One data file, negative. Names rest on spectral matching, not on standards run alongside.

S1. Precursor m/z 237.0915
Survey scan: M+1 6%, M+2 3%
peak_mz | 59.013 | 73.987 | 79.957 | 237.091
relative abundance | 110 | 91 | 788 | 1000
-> C8H17N2O4S-; most likely C8H18N2O4S as [M-H]-. No structure assigned. RT = 291 s CE 35.
Structure candidates for C8H18N2O4S [M-H]-, most likely first: 4-(2-Hydroxyethyl)-1-piperazineethanesulfonic acid, O=S(=O)(O)CCN1CCN(CCO)CC1, p=26%; Valiltramiprosate, CC(C)C(N)C(=O)NCCCS(=O)(=O)O, p=6%; none of these, p=68%

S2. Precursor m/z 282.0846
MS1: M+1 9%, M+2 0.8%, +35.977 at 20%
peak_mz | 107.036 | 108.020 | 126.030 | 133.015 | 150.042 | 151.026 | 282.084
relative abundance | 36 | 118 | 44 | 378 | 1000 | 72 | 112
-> [M-H]-, C10H13N5O5, Nc1nc(=O)c2ncn(C3OC(CO)C(O)C3O)c2[nH]1, Guanosine [level 2]. (Nucleosides, nucleotides, and analogues > Purine nucleosides). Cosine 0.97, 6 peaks. RT = 285 s CE 35.

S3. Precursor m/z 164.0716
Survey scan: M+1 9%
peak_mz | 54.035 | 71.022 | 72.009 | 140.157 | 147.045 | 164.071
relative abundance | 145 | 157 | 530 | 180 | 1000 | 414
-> C9H10NO2-; most likely C9H11NO2 as [M-H]-. No structure assigned. RT = 287 s CE 35.
Structure candidates for C9H11NO2 [M-H]-, most likely first: Phenylalanine, NC(Cc1ccccc1)C(=O)O, p=32%; none of these, p=68%

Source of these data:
Species: Vibrio cholerae
Mass spectrometer: Thermo Fusion Orbitrap
Material: bacterial cells
Strain: N16961 background
Method: hilic neg
Run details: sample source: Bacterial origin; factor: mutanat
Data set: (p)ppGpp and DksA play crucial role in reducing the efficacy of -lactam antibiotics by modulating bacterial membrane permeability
